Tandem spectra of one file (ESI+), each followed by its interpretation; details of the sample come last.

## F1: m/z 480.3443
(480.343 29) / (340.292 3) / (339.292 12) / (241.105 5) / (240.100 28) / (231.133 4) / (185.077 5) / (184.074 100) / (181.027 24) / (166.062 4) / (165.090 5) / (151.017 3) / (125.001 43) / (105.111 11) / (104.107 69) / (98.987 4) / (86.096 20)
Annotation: C24H51NO6P+; most likely C24H50NO6P as [M+H]+. No structure assigned. Likely class: Glycerophospholipids. RT = 228 s.
Peak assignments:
  480.343 = C24H51NO6P+ (precursor)
  339.292 = C21H39O3+
  240.100 = C8H19NO5P+
  184.074 = C5H15NO4P+
  181.027 = C5H10O5P+
  166.062 = C5H13NO3P+
  165.090 = C10H13O2+
  125.001 = C2H6O4P+
  104.107 = C5H14NO+
  86.096 = C5H12N+

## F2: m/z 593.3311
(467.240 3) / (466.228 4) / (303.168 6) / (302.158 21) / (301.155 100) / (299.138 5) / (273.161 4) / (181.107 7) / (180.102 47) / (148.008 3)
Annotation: C33H45N4O6+; most likely C33H44N4O6 as [M+H]+. No structure assigned. RT = 244 s.
Peak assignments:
  301.155 = C17H21N2O3+
  299.138 = C17H19N2O3+
  273.161 = C16H21N2O2+
  180.102 = C10H14NO2+
Chance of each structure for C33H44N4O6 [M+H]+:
  Urobilinogen, CCC1=C(C)C(Cc2[nH]c(Cc3[nH]c(CC4NC(=O)C(C)=C4CC)c(C)c3CCC(=O)O)c(CCC(=O)O)c2C)NC1=O: 0.45
  other: 0.55

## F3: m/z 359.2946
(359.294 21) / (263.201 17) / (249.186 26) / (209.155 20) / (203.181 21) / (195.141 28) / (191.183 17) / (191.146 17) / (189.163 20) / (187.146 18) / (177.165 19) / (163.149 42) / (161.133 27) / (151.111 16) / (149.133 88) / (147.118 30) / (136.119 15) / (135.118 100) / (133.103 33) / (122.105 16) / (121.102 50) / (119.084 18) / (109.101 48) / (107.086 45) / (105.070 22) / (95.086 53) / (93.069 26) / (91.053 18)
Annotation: The ion is C24H39O2+. Likely class: Steroids and steroid derivatives. RT = 250 s.
Peak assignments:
  359.294 = C24H39O2+ (precursor)
  263.201 = C17H27O2+ (C7H12 lost)
  249.186 = C16H25O2+
  209.155 = C13H21O2+
  203.181 = C15H23+
  189.163 = C14H21+
  177.165 = C13H21+
  163.149 = C12H19+
  161.133 = C12H17+
  151.111 = C10H15O+
  149.133 = C11H17+
  147.118 = C11H15+
  135.118 = C10H15+
  121.102 = C9H13+
  109.101 = C8H13+
  107.086 = C8H11+
  105.070 = C8H9+
  95.086 = C7H11+
  93.069 = C7H9+

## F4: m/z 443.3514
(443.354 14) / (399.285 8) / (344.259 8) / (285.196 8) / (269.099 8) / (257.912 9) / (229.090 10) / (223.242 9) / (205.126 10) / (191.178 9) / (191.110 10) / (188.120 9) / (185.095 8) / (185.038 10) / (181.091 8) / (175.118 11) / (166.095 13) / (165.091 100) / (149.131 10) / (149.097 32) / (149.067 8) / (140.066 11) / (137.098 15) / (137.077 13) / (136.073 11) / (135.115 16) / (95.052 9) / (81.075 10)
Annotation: The ion is C29H47O3+. RT = 276 s.
Peak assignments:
  443.354 = C29H47O3+ (precursor)
  223.242 = C16H31+
  185.095 = C13H13O+
  165.091 = C10H13O2+
  149.097 = C10H13O+

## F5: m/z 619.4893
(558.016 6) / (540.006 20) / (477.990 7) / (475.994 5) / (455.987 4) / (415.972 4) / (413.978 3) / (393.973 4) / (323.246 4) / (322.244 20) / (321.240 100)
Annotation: The ion is C36H68NaO6+. RT = 283 s.
Peak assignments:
  321.240 = C18H34NaO3+

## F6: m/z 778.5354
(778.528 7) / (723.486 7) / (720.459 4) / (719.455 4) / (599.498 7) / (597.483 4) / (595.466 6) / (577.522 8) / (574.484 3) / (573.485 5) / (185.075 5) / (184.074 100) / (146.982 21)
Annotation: Lipid PC 36:6 (C44H76NO8P, [M+H]+); chains and positions are not fixed. RT = 311 s.
Peak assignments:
  577.522 = C37H69O4+
  184.074 = C5H15NO4P+

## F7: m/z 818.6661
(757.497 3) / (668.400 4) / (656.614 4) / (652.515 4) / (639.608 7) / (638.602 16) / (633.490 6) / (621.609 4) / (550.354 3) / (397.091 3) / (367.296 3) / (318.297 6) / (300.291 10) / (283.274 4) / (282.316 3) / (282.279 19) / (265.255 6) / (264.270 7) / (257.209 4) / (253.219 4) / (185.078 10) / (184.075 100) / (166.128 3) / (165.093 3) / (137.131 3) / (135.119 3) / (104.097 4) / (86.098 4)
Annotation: Level 3: PC 38:0 | C46H92NO8P | [M+H]+. RT = 317 s.
Peak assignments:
  656.614 = C40H83NO3P+
  639.608 = C44H79O2+
  633.490 = C35H70O7P+
  300.291 = C18H38NO2+
  282.279 = C18H36NO+
  265.255 = C18H33O+
  264.270 = C18H34N+

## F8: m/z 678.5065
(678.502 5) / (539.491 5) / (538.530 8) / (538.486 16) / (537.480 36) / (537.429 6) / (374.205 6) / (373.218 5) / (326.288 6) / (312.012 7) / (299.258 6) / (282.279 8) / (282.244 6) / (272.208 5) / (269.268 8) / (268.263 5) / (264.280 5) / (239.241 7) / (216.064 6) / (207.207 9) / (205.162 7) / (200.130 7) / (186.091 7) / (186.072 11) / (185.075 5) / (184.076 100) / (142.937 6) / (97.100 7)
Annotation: The ion is C36H73NO8P+. Likely class: Glycerophospholipids. RT = 329 s.
Peak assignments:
  678.502 = C36H73NO8P+ (precursor)
  537.429 = C29H62O6P+
  299.258 = C18H35O3+
  282.279 = C18H36NO+
  282.244 = C17H32NO2+
  268.263 = C17H34NO+
  200.130 = C10H18NO3+
  184.076 = C12H10NO+

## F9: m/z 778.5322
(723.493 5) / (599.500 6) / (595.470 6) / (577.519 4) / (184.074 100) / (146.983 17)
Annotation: Lipid PC 36:6 (C44H76NO8P, [M+H]+); chains and positions are not fixed. RT = 338 s.
Peak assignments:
  723.493 = C41H72O8P+ (C3H5N lost)
  577.519 = C37H69O4+
  184.074 = C5H15NO4P+

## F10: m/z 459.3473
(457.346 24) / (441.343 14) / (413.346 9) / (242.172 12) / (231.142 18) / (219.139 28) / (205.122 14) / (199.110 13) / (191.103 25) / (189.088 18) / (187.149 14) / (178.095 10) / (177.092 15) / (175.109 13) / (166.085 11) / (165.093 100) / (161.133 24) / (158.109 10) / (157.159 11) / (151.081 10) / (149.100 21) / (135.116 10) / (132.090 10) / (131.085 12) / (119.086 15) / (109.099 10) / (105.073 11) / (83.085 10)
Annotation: The ion is C29H47O4+. RT = 339 s.
Peak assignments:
  219.139 = C14H19O2+
  205.122 = C13H17O2+
  187.149 = C14H19+
  177.092 = C11H13O2+
  165.093 = C10H13O2+
  161.133 = C12H17+
  157.159 = C10H21O+
  135.116 = C10H15+
  131.085 = C10H11+
  119.086 = C9H11+
  83.085 = C6H11+

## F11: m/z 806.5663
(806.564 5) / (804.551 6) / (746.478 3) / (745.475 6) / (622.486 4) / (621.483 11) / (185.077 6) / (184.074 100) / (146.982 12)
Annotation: C46H81NO8P+; most likely C46H80NO8P as [M+H]+. No structure assigned. RT = 340 s.
Peak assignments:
  806.564 = C46H81NO8P+ (precursor)
  621.483 = C34H70O7P+
  184.074 = C5H15NO4P+

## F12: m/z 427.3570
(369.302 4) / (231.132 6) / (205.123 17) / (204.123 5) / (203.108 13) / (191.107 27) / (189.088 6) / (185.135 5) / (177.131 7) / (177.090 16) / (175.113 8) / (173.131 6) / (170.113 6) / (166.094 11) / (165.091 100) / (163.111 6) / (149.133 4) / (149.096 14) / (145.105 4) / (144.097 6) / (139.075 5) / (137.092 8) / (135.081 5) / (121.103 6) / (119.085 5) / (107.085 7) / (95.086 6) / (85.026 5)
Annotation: The ion is C29H47O2+. RT = 351 s.
Peak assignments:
  205.123 = C13H17O2+
  203.108 = C13H15O2+
  191.107 = C12H15O2+
  177.090 = C11H13O2+
  175.113 = C12H15O+
  165.091 = C10H13O2+
  163.111 = C11H15O+
  149.133 = C11H17+
  149.096 = C10H13O+
  139.075 = C8H11O2+
  135.081 = C9H11O+
  121.103 = C9H13+
  119.085 = C9H11+
  107.085 = C8H11+
  95.086 = C7H11+
Chance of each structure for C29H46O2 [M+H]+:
  CC(C)=CCCC(C)=CCCC(C)CCCC1(C)CCc2c(C)c(O)c(C)c(C)c2O1: 0.48
  other: 0.52

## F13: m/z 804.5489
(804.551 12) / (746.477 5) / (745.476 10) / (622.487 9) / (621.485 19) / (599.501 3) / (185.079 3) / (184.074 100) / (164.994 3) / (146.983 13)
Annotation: The ion is C44H80NNaO8P+. RT = 358 s.
Peak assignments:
  804.551 = C44H80NNaO8P+ (precursor)
  746.477 = C40H70NNaO8P+ (C4H10 lost)
  745.476 = C41H71NaO8P+ (C3H9N lost)
  146.983 = C2H5NaO4P+

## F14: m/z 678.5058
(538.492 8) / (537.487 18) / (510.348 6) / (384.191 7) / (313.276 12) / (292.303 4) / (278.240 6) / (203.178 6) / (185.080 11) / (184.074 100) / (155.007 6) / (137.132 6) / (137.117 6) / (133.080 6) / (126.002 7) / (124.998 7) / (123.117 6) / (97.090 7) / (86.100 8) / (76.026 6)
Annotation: The ion is C36H73NO8P+. RT = 379 s.
Peak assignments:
  537.487 = C34H65O4+
  313.276 = C19H37O3+
  203.178 = C15H23+
  184.074 = C5H15NO4P+
  137.132 = C10H17+
  123.117 = C9H15+

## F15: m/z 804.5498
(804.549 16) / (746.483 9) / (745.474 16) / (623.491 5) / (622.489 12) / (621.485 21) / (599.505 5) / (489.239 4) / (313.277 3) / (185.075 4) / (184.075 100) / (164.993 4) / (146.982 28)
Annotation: The ion is C44H80NNaO8P+. Likely class: Glycerophospholipids. RT = 390 s.
Peak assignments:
  804.549 = C44H80NNaO8P+ (precursor)
  745.474 = C41H71NaO8P+ (C3H9N lost)
  164.993 = C2H7NaO5P+
  146.982 = C2H5NaO4P+

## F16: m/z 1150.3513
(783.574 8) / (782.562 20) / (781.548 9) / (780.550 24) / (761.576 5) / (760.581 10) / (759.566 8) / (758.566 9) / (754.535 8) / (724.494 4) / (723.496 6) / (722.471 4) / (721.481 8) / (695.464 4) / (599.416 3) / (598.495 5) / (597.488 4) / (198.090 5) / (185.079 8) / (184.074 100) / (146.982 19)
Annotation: Unassigned. RT = 395 s

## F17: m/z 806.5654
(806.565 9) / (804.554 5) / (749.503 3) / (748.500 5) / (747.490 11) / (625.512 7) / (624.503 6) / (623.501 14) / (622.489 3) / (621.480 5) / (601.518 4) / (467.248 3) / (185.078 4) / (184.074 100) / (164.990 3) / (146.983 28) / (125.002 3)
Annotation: C46H81NO8P+; most likely C46H80NO8P as [M+H]+. No structure assigned. RT = 419 s.
Peak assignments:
  806.565 = C46H81NO8P+ (precursor)
  184.074 = C5H15NO4P+

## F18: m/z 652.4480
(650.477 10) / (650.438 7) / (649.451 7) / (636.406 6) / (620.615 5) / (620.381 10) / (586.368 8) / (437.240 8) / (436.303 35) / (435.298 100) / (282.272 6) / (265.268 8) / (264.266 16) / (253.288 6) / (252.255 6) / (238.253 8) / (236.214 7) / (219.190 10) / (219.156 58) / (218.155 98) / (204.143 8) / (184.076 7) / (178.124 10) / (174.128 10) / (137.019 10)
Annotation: No annotation. RT = 420 s

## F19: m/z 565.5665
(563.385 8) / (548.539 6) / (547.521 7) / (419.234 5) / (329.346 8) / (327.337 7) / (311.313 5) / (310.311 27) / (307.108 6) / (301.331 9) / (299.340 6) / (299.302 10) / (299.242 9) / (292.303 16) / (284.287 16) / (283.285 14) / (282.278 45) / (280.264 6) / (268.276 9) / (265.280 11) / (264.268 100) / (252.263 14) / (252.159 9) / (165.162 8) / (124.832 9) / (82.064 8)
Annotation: The ion is C36H73N2O2+. RT = 440 s.
Peak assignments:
  548.539 = C36H70NO2+ (NH3 lost)
  327.337 = C20H43N2O+
  310.311 = C20H40NO+
  292.303 = C20H38N+
  282.278 = C18H36NO+
  280.264 = C18H34NO+
  264.268 = C18H34N+
  82.064 = C5H8N+
Chance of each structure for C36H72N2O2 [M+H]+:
  CCCCCCCCCCCCCC=CC(O)C(CN)NC(=O)CCCCCCCCCCCCCCCCC: 0.09
  N-[2-(hexadecanoylamino)ethyl]octadecanamide, CCCCCCCCCCCCCCCCCC(=O)NCCNC(=O)CCCCCCCCCCCCCCC: 0.04
  other: 0.87

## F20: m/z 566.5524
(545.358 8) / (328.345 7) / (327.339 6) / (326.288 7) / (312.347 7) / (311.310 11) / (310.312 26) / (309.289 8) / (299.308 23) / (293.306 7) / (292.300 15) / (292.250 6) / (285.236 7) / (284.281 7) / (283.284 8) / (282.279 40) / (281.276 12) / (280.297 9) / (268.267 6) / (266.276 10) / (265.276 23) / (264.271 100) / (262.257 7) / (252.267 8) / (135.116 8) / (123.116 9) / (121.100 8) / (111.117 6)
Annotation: Fragments are those of a ceramide. Mass fits Cer 18:1;O2/18:0, C36H71NO3, as [M+H]+. RT = 446 s.
Peak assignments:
  310.312 = C20H40NO+
  292.300 = C20H38N+
  282.279 = C18H36NO+
  264.271 = C18H34N+
  135.116 = C10H15+
  111.117 = C8H15+

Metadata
Sample origin: Mus musculus
Instrument: impact
Material: feces
Genotype: ApoE knockout
Dataset: ApoE-Knockout Mice Hypoxia Antibiotics
